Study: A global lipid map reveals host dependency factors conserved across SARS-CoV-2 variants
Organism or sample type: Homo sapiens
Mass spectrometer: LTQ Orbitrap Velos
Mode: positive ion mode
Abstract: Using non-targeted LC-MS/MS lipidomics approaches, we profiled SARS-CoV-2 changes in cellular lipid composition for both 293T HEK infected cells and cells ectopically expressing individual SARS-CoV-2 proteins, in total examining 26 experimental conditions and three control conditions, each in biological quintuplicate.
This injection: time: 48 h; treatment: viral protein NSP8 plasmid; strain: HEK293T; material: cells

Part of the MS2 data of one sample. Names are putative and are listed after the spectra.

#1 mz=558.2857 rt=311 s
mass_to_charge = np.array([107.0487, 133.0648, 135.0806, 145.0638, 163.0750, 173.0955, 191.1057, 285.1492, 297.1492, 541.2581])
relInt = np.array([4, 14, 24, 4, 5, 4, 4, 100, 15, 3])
assignment = ["C7H7O+", "C9H9O+", "C9H11O+", "", "C10H11O2+", "", "", "C18H21O3+", "C19H21O3+", ""]
#2 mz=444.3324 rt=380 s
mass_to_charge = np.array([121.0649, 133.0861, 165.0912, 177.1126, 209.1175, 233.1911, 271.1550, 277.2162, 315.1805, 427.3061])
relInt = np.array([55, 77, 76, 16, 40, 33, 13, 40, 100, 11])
assignment = ["C8H9O+", "", "C10H13O2+", "", "C12H17O3+", "C16H25O+", "C14H23O5+", "", "C16H27O6+", "C24H43O6+"]
#3 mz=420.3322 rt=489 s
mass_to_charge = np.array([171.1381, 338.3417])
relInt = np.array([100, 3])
assignment = ["C10H19O2+", ""]
#4 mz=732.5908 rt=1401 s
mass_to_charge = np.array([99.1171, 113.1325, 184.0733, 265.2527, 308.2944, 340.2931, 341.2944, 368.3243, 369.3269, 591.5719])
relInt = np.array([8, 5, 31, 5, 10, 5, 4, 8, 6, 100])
assignment = ["C7H15+", "C8H17+", "C5H15NO4P+", "C18H33O+", "C20H38NO+", "", "", "", "", "C39H75O3+"]
#5 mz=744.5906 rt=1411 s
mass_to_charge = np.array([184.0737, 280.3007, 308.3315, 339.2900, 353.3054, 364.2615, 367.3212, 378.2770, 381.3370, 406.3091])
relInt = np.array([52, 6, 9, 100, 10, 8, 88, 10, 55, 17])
assignment = ["C5H15NO4P+", "C19H38N+", "C21H42N+", "C21H39O3+", "C22H41O3+", "C18H39NO4P+", "C23H43O3+", "C19H41NO4P+", "C24H45O3+", "C21H45NO4P+"]
#6 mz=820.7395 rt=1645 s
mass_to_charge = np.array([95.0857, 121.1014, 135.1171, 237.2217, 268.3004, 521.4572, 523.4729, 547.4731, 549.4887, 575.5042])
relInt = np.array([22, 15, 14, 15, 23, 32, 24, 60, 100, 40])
assignment = ["C7H11+", "C9H13+", "C10H15+", "C16H29O+", "C18H38N+", "C33H61O4+", "C33H63O4+", "C35H63O4+", "C35H65O4+", "C37H67O4+"]
#7 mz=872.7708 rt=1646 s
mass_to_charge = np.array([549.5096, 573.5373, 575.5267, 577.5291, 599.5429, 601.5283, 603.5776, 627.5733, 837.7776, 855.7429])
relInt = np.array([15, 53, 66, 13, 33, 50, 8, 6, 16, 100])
assignment = ["", "", "C34H71O6+", "", "C40H71O3+", "", "", "C42H75O3+", "", "C55H99O6+"]
#8 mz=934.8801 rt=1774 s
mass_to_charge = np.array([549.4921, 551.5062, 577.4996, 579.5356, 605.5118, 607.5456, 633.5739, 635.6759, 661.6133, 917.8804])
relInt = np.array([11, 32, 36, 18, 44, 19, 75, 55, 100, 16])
assignment = ["", "C35H67O4+", "", "C37H71O4+", "", "", "", "", "C43H81O4+", ""]

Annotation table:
1 (558.2857): Ion C34H40NO6+, likely [M+NH4]+ of C34H36O6; structure open.
2 (444.3324): Composition C24H46NO6+; not identified further.
3 (420.3322): Composition C22H46NO6+; not identified further.
4 (732.5908): Composition C41H83NO7P+; not identified further. Likely class: Glycerophospholipids.
5 (744.5906): ether phosphatidylcholine; PC O-34:2; C42H82NO7P; [M+H]+.
6 (820.7395): Composition C51H98NO6+; not identified further.
7 (872.7708): Composition C55H102NO6+; not identified further.
8 (934.8801): Level 3: TG 56:1 | C59H112O6 | [M+NH4]+.
